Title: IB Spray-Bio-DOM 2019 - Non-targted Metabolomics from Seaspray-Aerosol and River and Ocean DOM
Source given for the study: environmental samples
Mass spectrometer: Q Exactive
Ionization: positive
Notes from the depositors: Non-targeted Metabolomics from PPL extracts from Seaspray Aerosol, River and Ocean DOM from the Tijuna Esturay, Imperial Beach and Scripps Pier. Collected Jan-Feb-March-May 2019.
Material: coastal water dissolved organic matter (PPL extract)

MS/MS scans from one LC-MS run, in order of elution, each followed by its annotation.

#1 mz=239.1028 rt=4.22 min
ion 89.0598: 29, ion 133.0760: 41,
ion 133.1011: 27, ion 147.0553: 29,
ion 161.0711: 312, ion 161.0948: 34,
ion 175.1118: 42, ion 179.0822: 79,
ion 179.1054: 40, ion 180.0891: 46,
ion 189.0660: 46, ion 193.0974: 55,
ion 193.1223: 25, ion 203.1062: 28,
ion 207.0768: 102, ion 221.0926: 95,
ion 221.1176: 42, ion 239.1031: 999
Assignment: Likely formula C11H14N2O4 ([M+H]+, ion C11H15N2O4+).
Peaks: 239.1031 C11H15N2O4+ (precursor); 221.0926 C11H13N2O3+ (H2O lost); 207.0768 C10H11N2O3+ (CH4O lost); 193.0974 C10H13N2O2+ (CH2O2 lost); 189.0660 C10H9N2O2+ (CH6O2 lost); 180.0891 C9H12N2O2+•; 179.0822 C9H11N2O2+ (C2H4O2 lost); 161.0711 C9H9N2O+ (C2H6O3 lost); 147.0553 C8H7N2O+ (C3H8O3 lost); 133.1011 C10H13+ (CH2N2O4 lost); 133.0760 C8H9N2+ (C3H6O4 lost); 89.0598 C4H9O2+ (C7H6N2O2 lost)
Chance of each structure for C11H14N2O4 [M+H]+: 3-[5-(3-methoxy-3-oxopropyl)pyrazin-2-yl]propanoic acid, COC(=O)CCc1cnc(CCC(=O)O)cn1, p=0.17; something else, p=0.83

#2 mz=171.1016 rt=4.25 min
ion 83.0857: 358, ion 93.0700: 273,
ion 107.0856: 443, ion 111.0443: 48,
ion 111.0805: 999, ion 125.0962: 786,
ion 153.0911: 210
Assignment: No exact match. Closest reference: 3-phenyllactic acid, O=C(O)C(O)Cc1ccccc1 ([M+H]+ 167.0703), shifted by +4.0313 (+H4). That gives C9H14O3 ([M+H]+). Reads as four more hydrogens. The scaffold is a hypothesis.
Peaks: 153.0911 C9H13O2+ (H2O lost); 125.0962 C8H13O+ (CH2O2 lost); 111.0805 C7H11O+ (C2H4O2 lost); 107.0856 C8H11+ (CH2O2 + H2O lost); 93.0700 C7H9+ (C2H6O3 lost); 83.0857 C6H11+ (C3H4O3 lost)

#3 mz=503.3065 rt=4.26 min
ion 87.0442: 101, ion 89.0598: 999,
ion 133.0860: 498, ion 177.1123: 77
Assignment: [M+H]+, C22H46O12, OCCOCCOCCOCCOCCOCCOCCOCCOCCOCCOCCO, undecaethylene glycol [level 2].
Peaks: 177.1123 C8H17O4+; 133.0860 C6H13O3+; 89.0598 C4H9O2+; 87.0442 C4H7O2+

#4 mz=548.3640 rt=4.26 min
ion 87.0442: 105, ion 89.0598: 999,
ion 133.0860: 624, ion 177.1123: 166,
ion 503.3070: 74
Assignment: Likely formula C24H50O12 ([M+NH4]+, ion C24H54NO12+).
Peaks: 503.3070 C22H47O12+ (C2H7N lost); 177.1123 C8H17O4+; 133.0860 C6H13O3+; 89.0598 C4H9O2+; 87.0442 C4H7O2+
Chance of each structure for C24H50O12 [M+NH4]+: CCOCCOCCOCCOCCOCCOCCOCCOCCOCCOCCOCCO (in silico), p=0.13; something else, p=0.87

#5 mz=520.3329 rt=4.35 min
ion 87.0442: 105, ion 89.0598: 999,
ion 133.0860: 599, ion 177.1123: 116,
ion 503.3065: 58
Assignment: undecaethylene glycol, C22H46O12, [M+NH4]+, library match (level 2). SMILES OCCOCCOCCOCCOCCOCCOCCOCCOCCOCCOCCO. Class: Organic oxygen compounds / Organooxygen compounds.
Peaks: 503.3065 C22H47O12+ (NH3 lost); 177.1123 C8H17O4+; 133.0860 C6H13O3+; 89.0598 C4H9O2+; 87.0442 C4H7O2+

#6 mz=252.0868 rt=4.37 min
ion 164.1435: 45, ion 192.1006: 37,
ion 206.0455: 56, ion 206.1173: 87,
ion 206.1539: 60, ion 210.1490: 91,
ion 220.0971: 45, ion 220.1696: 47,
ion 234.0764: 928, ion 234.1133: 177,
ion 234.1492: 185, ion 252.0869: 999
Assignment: Ion formula C12H14NO5+; adduct and structure open.
Peaks: 252.0869 C12H14NO5+ (precursor); 234.0764 C12H12NO4+ (H2O lost); 206.0455 C10H8NO4+ (C2H6O lost)

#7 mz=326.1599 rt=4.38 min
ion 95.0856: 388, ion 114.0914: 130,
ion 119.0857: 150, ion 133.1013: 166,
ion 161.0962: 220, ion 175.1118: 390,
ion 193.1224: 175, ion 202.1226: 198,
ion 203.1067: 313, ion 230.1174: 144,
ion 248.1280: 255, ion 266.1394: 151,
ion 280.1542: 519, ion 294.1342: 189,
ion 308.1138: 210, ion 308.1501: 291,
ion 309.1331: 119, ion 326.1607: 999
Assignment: Likely formula C16H23NO6 ([M+H]+, ion C16H24NO6+).
Peaks: 326.1607 C16H24NO6+ (precursor); 309.1331 C16H21O6+ (NH3 lost); 308.1501 C16H22NO5+ (H2O lost); 294.1342 C15H20NO5+ (CH4O lost); 280.1542 C15H22NO4+ (CH2O2 lost); 266.1394 C14H20NO4+ (C2H4O2 lost); 248.1280 C14H18NO3+ (C2H6O3 lost); 230.1174 C14H16NO2+ (C2H8O4 lost); 203.1067 C13H15O2+ (C3H9NO4 lost); 202.1226 C13H16NO+ (C3H8O5 lost); 193.1224 C12H17O2+ (C4H7NO4 lost); 175.1118 C12H15O+ (C4H9NO5 lost); 161.0962 C11H13O+ (C5H11NO5 lost); 133.1013 C10H13+ (C6H11NO6 lost); 119.0857 C9H11+; 114.0914 C6H12NO+; 95.0856 C7H11+

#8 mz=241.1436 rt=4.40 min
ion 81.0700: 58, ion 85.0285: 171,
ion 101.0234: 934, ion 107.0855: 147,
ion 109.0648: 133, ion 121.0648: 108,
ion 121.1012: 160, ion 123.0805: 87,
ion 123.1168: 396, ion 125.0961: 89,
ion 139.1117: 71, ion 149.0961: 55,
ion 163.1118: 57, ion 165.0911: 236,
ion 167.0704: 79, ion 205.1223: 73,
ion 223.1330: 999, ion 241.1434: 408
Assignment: Likely formula C13H20O4 ([M+H]+, ion C13H21O4+).
Peaks: 241.1434 C13H21O4+ (precursor); 223.1330 C13H19O3+ (H2O lost); 205.1223 C13H17O2+ (2 H2O lost); 167.0704 C9H11O3+ (C4H10O lost); 165.0911 C10H13O2+ (C3H8O2 lost); 163.1118 C11H15O+ (C2H6O3 lost); 149.0961 C10H13O+ (C3H8O3 lost); 139.1117 C9H15O+ (C4H6O3 lost); 125.0961 C8H13O+ (C5H8O3 lost); 123.1168 C9H15+ (C4H6O4 lost); 123.0805 C8H11O+ (C5H10O3 lost); 121.1012 C9H13+ (C4H8O4 lost); 121.0648 C8H9O+ (C5H12O3 lost); 109.0648 C7H9O+ (C6H12O3 lost); 107.0855 C8H11+ (C5H10O4 lost); 101.0234 C4H5O3+ (C9H16O lost); 85.0285 C4H5O2+ (C9H16O2 lost); 81.0700 C6H9+ (C7H12O4 lost)

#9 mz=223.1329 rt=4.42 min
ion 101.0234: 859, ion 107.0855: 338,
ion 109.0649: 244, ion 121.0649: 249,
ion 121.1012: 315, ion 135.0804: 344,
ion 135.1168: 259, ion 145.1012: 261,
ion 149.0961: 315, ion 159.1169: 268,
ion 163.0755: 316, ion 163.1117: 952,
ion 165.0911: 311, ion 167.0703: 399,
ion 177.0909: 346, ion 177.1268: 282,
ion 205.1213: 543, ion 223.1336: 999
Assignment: Ion formula C13H19O3+; adduct and structure open.
Peaks: 223.1336 C13H19O3+ (precursor); 177.1268 C12H17O+ (CH2O2 lost); 177.0909 C11H13O2+ (C2H6O lost); 167.0703 C9H11O3+ (C4H8 lost); 165.0911 C10H13O2+ (C3H6O lost); 163.1117 C11H15O+ (C2H4O2 lost); 163.0755 C10H11O2+ (C3H8O lost); 159.1169 C12H15+ (CH2O2 + H2O lost); 149.0961 C10H13O+ (C3H6O2 lost); 145.1012 C11H13+ (C2H6O3 lost); 135.1168 C10H15+ (C3H4O3 lost); 135.0804 C9H11O+ (C4H8O2 lost); 121.1012 C9H13+ (C4H6O3 lost); 121.0649 C8H9O+ (C5H10O2 lost); 109.0649 C7H9O+ (C6H10O2 lost); 107.0855 C8H11+ (C5H8O3 lost); 101.0234 C4H5O3+ (C9H14 lost)

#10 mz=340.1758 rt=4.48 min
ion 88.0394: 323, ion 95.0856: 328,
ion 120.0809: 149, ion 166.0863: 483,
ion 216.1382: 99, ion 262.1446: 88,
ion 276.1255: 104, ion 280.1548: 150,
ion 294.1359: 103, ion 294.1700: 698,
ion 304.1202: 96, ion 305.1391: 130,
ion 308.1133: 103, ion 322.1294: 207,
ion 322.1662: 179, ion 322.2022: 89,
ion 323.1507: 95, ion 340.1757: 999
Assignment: Likely formula C17H25NO6 ([M+H]+, ion C17H26NO6+).
Peaks: 340.1757 C17H26NO6+ (precursor); 305.1391 C17H21O5+ (H2O + NH3 lost); 294.1700 C16H24NO4+ (CH2O2 lost); 280.1548 C15H22NO4+ (C2H4O2 lost); 262.1446 C15H20NO3+ (C2H6O3 lost); 216.1382 C14H18NO+ (C3H8O5 lost); 166.0863 C9H12NO2+ (C8H14O4 lost); 120.0809 C8H10N+; 95.0856 C7H11+; 88.0394 C3H6NO2+

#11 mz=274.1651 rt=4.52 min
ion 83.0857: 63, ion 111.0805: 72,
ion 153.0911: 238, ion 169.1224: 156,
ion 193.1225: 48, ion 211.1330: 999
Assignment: Ion formula C13H24NO5+; adduct and structure open.
Peaks: 211.1330 C12H19O3+ (CH5NO2 lost); 193.1225 C12H17O2+ (CH7NO3 lost); 169.1224 C10H17O2+ (C3H7NO3 lost); 153.0911 C9H13O2+ (C4H11NO3 lost); 111.0805 C7H11O+ (C6H13NO4 lost); 83.0857 C6H11+ (C7H13NO5 lost)

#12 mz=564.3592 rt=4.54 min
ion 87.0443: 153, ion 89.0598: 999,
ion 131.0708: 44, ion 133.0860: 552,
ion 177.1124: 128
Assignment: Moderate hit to dodecaethylene glycol, OCCOCCOCCOCCOCCOCCOCCOCCOCCOCCOCCOCCO; C24H50O13 as [M+NH4]+. The formula is firmer than the structure. (Organooxygen compounds).
Peaks: 177.1124 C8H17O4+; 133.0860 C6H13O3+; 131.0708 C6H11O3+; 89.0598 C4H9O2+; 87.0443 C4H7O2+

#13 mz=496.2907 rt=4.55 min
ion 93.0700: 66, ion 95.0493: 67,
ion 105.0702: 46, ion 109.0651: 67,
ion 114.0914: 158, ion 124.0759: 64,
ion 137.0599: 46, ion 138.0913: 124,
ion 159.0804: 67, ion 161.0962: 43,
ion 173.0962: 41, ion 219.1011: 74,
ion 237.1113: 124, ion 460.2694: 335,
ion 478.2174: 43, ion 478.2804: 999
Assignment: Ion formula C26H42NO8+; adduct and structure open.
Peaks: 478.2804 C26H40NO7+ (H2O lost); 460.2694 C26H38NO6+ (2 H2O lost); 219.1011 C13H15O3+; 173.0962 C12H13O+; 161.0962 C11H13O+; 159.0804 C11H11O+; 138.0913 C8H12NO+; 137.0599 C8H9O2+; 124.0759 C7H10NO+; 114.0914 C6H12NO+; 109.0651 C7H9O+; 105.0702 C8H9+; 95.0493 C6H7O+; 93.0700 C7H9+

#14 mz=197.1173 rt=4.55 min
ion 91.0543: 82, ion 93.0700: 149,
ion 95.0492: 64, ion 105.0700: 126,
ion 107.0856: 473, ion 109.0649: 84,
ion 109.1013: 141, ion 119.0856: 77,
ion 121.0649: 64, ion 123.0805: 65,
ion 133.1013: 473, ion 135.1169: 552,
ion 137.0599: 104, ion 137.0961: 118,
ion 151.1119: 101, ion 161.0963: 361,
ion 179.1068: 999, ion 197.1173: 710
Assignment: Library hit: Loliolide; C11H16O3; [M+H]+; O1C(=O)C=C2C(C)(C)CC(O)CC12C. Compound class: Benzofurans.
Peaks: 197.1173 C11H17O3+ (precursor); 179.1068 C11H15O2+ (H2O lost); 161.0963 C11H13O+ (2 H2O lost); 151.1119 C10H15O+ (CH2O2 lost); 137.0961 C9H13O+ (C2H4O2 lost); 137.0599 C8H9O2+ (C3H8O lost); 135.1169 C10H15+ (CH2O3 lost); 133.1013 C10H13+ (CH2O2 + H2O lost); 123.0805 C8H11O+ (C3H6O2 lost); 121.0649 C8H9O+ (C3H8O2 lost); 119.0856 C9H11+ (C2H6O3 lost); 109.1013 C8H13+ (C3H4O3 lost); 109.0649 C7H9O+ (C4H8O2 lost); 107.0856 C8H11+ (C3H6O3 lost); 105.0700 C8H9+ (C3H8O3 lost); 95.0492 C6H7O+ (C5H10O2 lost); 93.0700 C7H9+ (C4H8O3 lost); 91.0543 C7H7+ (C4H10O3 lost)

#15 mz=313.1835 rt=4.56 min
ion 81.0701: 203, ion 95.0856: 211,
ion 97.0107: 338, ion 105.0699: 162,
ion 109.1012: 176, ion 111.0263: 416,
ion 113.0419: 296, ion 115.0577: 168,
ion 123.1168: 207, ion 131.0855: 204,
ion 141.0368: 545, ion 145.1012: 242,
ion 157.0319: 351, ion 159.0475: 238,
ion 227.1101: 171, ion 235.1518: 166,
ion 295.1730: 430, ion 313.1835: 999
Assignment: Ion formula probably C17H29O3S+.
Peaks: 313.1835 C17H29O3S+ (precursor); 295.1730 C17H27O2S+ (H2O lost); 235.1518 C15H23S+ (C2H6O3 lost); 227.1101 C12H19O2S+ (C5H10O lost); 159.0475 C7H11O2S+ (C10H18O lost); 157.0319 C7H9O2S+ (C10H20O lost); 145.1012 C11H13+ (C6H16O3S lost); 141.0368 C7H9OS+ (C10H20O2 lost); 131.0855 C10H11+ (C7H18O3S lost); 123.1168 C9H15+ (C8H14O3S lost); 115.0577 C6H11S+ (C11H18O3 lost); 113.0419 C6H9S+; 111.0263 C6H7S+; 109.1012 C8H13+; 105.0699 C8H9+; 97.0107 C5H5S+; 95.0856 C7H11+; 81.0701 C6H9+

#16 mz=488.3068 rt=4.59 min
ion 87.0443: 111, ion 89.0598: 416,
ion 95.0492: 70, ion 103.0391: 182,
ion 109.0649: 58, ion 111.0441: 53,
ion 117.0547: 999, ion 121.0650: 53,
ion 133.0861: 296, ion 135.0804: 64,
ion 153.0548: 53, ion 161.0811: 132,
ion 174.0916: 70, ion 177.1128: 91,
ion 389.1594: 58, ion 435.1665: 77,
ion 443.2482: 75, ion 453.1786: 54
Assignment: Likely formula C21H42O11 ([M+NH4]+, ion C21H46NO11+).
Peaks: 443.2482 C19H39O11+ (C2H7N lost); 177.1128 C8H17O4+; 174.0916 C11H12NO+; 161.0811 C7H13O4+; 153.0548 C8H9O3+; 135.0804 C9H11O+; 133.0861 C6H13O3+; 121.0650 C8H9O+; 117.0547 C5H9O3+; 111.0441 C6H7O2+; 109.0649 C7H9O+; 103.0391 C4H7O3+; 95.0492 C6H7O+; 89.0598 C4H9O2+; 87.0443 C4H7O2+

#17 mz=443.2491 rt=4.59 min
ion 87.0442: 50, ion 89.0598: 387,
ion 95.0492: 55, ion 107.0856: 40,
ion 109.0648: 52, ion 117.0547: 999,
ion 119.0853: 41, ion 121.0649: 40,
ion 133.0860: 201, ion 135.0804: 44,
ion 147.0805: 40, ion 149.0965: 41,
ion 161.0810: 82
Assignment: Likely formula C19H38O11 ([M+H]+, ion C19H39O11+). Class: Carboxylic acids and derivatives.
Peaks: 161.0810 C7H13O4+; 149.0965 C10H13O+; 147.0805 C10H11O+; 135.0804 C9H11O+; 133.0860 C6H13O3+; 121.0649 C8H9O+; 119.0853 C9H11+; 117.0547 C5H9O3+; 109.0648 C7H9O+; 107.0856 C8H11+; 95.0492 C6H7O+; 89.0598 C4H9O2+; 87.0442 C4H7O2+
Chance of each structure for C19H38O11 [M+H]+: COC(=O)COCCOCCOCCOCCOCCOCCOCCOCCO, p=0.43; O=C(O)CCOCCOCCOCCOCCOCCOCCOCCOCCO, p=0.10; something else, p=0.47

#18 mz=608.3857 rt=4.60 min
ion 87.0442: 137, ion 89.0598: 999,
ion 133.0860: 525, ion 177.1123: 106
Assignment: Level 3: C26H54O14 | [M+NH4]+ | HO-PEG13-OH or isomer | C(COCCO)OCCOCCOCCOCCOCCOCCOCCOCCOCCOCCOCCO.
Peaks: 177.1123 C8H17O4+; 133.0860 C6H13O3+; 89.0598 C4H9O2+; 87.0442 C4H7O2+

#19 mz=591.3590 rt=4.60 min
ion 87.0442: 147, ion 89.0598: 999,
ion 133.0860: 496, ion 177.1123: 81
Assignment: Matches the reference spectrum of HO-PEG13-OH. Formula C26H54O14, ion [M+H]+, structure OCCOCCOCCOCCOCCOCCOCCOCCOCCOCCOCCOCCOCCO.
Peaks: 177.1123 C8H17O4+; 133.0860 C6H13O3+; 89.0598 C4H9O2+; 87.0442 C4H7O2+

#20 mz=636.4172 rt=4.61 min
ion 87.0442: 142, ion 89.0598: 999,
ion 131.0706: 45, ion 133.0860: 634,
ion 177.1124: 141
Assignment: Likely formula C28H58O14 ([M+NH4]+, ion C28H62NO14+). Class: Organooxygen compounds.
Peaks: 177.1124 C8H17O4+; 133.0860 C6H13O3+; 131.0706 C6H11O3+; 89.0598 C4H9O2+; 87.0442 C4H7O2+
Chance of each structure for C28H58O14 [M+NH4]+: CCOCCOCCOCCOCCOCCOCCOCCOCCOCCOCCOCCOCCOCCO, p=0.19; OCCOCCOCCOCCOCCOCCOCCCCOCCOCCOCCOCCOCCOCCO (in silico), p=0.13; something else, p=0.68

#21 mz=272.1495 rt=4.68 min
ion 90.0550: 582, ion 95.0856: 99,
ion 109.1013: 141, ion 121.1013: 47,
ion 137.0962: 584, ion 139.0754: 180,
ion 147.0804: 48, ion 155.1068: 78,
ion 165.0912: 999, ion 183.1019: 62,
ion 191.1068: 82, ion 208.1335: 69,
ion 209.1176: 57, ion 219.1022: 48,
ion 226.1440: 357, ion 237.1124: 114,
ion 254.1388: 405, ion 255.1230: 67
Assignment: Ion formula C13H22NO5+; adduct and structure open. Class: Carboxylic acids and derivatives.
Peaks: 255.1230 C13H19O5+ (NH3 lost); 254.1388 C13H20NO4+ (H2O lost); 237.1124 C13H17O4+ (H2O + NH3 lost); 226.1440 C12H20NO3+ (CH2O2 lost); 219.1022 C13H15O3+ (2 H2O + NH3 lost); 209.1176 C12H17O3+ (CH5NO2 lost); 208.1335 C12H18NO2+ (CH2O2 + H2O lost); 191.1068 C12H15O2+ (CH7NO3 lost); 183.1019 C10H15O3+ (C3H7NO2 lost); 165.0912 C10H13O2+ (C3H9NO3 lost); 155.1068 C9H15O2+ (C4H7NO3 lost); 147.0804 C10H11O+ (C3H11NO4 lost); 139.0754 C8H11O2+ (C5H11NO3 lost); 137.0962 C9H13O+ (C4H9NO4 lost); 121.1013 C9H13+ (C4H9NO5 lost); 109.1013 C8H13+ (C5H9NO5 lost); 95.0856 C7H11+ (C6H11NO5 lost); 90.0550 C3H8NO2+ (C10H14O3 lost)

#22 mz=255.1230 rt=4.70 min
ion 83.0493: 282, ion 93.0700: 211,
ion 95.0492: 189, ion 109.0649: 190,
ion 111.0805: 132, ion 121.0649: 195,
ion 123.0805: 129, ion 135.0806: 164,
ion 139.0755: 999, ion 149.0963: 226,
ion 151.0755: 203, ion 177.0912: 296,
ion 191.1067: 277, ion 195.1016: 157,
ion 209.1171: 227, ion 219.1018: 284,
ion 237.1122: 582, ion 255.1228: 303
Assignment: Ion formula C13H19O5+; adduct and structure open.
Peaks: 255.1228 C13H19O5+ (precursor); 237.1122 C13H17O4+ (H2O lost); 219.1018 C13H15O3+ (2 H2O lost); 209.1171 C12H17O3+ (CH2O2 lost); 195.1016 C11H15O3+ (C2H4O2 lost); 191.1067 C12H15O2+ (CH2O2 + H2O lost); 177.0912 C11H13O2+ (C2H6O3 lost); 151.0755 C9H11O2+ (C4H8O3 lost); 149.0963 C10H13O+ (C3H6O4 lost); 139.0755 C8H11O2+ (C5H8O3 lost); 135.0806 C9H11O+ (C4H8O4 lost); 123.0805 C8H11O+ (C5H8O4 lost); 121.0649 C8H9O+ (C5H10O4 lost); 111.0805 C7H11O+ (C6H8O4 lost); 109.0649 C7H9O+ (C6H10O4 lost); 95.0492 C6H7O+ (C7H12O4 lost); 93.0700 C7H9+ (C6H10O5 lost); 83.0493 C5H7O+ (C8H12O4 lost)

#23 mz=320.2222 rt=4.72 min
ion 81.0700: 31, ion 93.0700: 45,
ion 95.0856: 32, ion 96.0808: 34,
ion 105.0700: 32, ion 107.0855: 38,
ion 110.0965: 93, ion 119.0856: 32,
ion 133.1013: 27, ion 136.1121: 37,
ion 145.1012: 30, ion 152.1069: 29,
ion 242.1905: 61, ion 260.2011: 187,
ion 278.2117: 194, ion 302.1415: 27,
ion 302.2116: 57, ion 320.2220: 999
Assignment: Ion formula C19H30NO3+; adduct and structure open.
Peaks: 320.2220 C19H30NO3+ (precursor); 302.2116 C19H28NO2+ (H2O lost); 278.2117 C17H28NO2+ (C2H2O lost); 260.2011 C17H26NO+ (C2H4O2 lost); 242.1905 C17H24N+ (C2H6O3 lost); 152.1069 C9H14NO+ (C10H16O2 lost); 145.1012 C11H13+ (C8H17NO3 lost); 136.1121 C9H14N+ (C10H16O3 lost); 133.1013 C10H13+ (C9H17NO3 lost); 119.0856 C9H11+; 110.0965 C7H12N+; 107.0855 C8H11+; 105.0700 C8H9+; 96.0808 C6H10N+; 95.0856 C7H11+; 93.0700 C7H9+; 81.0700 C6H9+

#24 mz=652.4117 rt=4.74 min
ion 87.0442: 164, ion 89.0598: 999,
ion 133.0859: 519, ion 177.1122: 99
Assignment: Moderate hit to HO-PEG14-OH, C(COCCOCCOCCO)OCCOCCOCCOCCOCCOCCOCCOCCOCCOCCO; C28H58O15 as [M+NH4]+. The formula is firmer than the structure.
Peaks: 177.1122 C8H17O4+; 133.0859 C6H13O3+; 89.0598 C4H9O2+; 87.0442 C4H7O2+

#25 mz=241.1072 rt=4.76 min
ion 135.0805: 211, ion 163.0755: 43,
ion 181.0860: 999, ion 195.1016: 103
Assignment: Likely formula C12H16O5 ([M+H]+, ion C12H17O5+).
Peaks: 195.1016 C11H15O3+ (CH2O2 lost); 181.0860 C10H13O3+ (C2H4O2 lost); 163.0755 C10H11O2+ (C2H6O3 lost); 135.0805 C9H11O+ (C3H6O4 lost)

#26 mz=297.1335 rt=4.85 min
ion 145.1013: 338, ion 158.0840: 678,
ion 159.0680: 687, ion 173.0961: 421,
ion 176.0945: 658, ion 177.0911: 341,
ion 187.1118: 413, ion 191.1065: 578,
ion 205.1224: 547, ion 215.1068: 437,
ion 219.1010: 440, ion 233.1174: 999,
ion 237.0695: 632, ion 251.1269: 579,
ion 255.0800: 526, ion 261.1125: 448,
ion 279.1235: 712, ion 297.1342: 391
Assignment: Likely formula C15H20O6 ([M+H]+, ion C15H21O6+).
Peaks: 297.1342 C15H21O6+ (precursor); 279.1235 C15H19O5+ (H2O lost); 261.1125 C15H17O4+ (2 H2O lost); 233.1174 C14H17O3+ (CH2O2 + H2O lost); 219.1010 C13H15O3+ (C2H6O3 lost); 215.1068 C14H15O2+ (CH6O4 lost); 205.1224 C13H17O2+ (C2H4O4 lost); 191.1065 C12H15O2+ (C3H6O4 lost); 187.1118 C13H15O+ (C2H6O5 lost); 177.0911 C11H13O2+ (C4H8O4 lost); 173.0961 C12H13O+ (C3H8O5 lost); 145.1013 C11H13+ (C4H8O6 lost)

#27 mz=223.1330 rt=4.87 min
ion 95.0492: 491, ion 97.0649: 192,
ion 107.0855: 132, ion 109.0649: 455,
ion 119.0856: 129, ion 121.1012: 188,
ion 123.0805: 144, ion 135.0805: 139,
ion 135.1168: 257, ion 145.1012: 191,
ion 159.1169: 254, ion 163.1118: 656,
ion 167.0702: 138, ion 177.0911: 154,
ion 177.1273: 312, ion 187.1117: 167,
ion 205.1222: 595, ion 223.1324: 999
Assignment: Ion formula C13H19O3+; adduct and structure open.
Peaks: 223.1324 C13H19O3+ (precursor); 205.1222 C13H17O2+ (H2O lost); 187.1117 C13H15O+ (2 H2O lost); 177.1273 C12H17O+ (CH2O2 lost); 177.0911 C11H13O2+ (C2H6O lost); 167.0702 C9H11O3+ (C4H8 lost); 163.1118 C11H15O+ (C2H4O2 lost); 159.1169 C12H15+ (CH2O2 + H2O lost); 145.1012 C11H13+ (C2H6O3 lost); 135.1168 C10H15+ (C3H4O3 lost); 135.0805 C9H11O+ (C4H8O2 lost); 123.0805 C8H11O+ (C5H8O2 lost); 121.1012 C9H13+ (C4H6O3 lost); 119.0856 C9H11+ (C4H8O3 lost); 109.0649 C7H9O+ (C6H10O2 lost); 107.0855 C8H11+ (C5H8O3 lost); 97.0649 C6H9O+ (C7H10O2 lost); 95.0492 C6H7O+ (C7H12O2 lost)

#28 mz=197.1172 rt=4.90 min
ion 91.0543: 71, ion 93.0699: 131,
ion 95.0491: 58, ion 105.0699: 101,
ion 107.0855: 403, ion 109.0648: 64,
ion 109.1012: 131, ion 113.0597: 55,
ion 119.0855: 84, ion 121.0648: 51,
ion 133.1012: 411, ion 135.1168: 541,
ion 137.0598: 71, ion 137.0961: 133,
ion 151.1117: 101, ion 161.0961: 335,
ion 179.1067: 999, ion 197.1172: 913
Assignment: Neutral formula C11H16O3 ([M+H]+); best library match Loliolide, SMILES OC1CC(C)(C)C2=CC(=O)OC2(C)C1.
Peaks: 197.1172 C11H17O3+ (precursor); 179.1067 C11H15O2+ (H2O lost); 161.0961 C11H13O+ (2 H2O lost); 151.1117 C10H15O+ (CH2O2 lost); 137.0961 C9H13O+ (C2H4O2 lost); 137.0598 C8H9O2+ (C3H8O lost); 135.1168 C10H15+ (CH2O3 lost); 133.1012 C10H13+ (CH2O2 + H2O lost); 121.0648 C8H9O+ (C3H8O2 lost); 119.0855 C9H11+ (C2H6O3 lost); 113.0597 C6H9O2+ (C5H8O lost); 109.1012 C8H13+ (C3H4O3 lost); 109.0648 C7H9O+ (C4H8O2 lost); 107.0855 C8H11+ (C3H6O3 lost); 105.0699 C8H9+ (C3H8O3 lost); 95.0491 C6H7O+ (C5H10O2 lost); 93.0699 C7H9+ (C4H8O3 lost); 91.0543 C7H7+ (C4H10O3 lost)

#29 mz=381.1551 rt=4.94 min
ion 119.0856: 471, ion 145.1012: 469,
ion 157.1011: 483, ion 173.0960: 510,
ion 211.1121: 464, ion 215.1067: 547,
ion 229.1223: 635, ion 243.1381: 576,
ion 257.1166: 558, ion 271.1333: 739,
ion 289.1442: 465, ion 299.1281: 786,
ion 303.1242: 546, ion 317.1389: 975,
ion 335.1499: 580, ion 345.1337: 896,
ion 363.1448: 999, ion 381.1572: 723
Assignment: Not annotated.
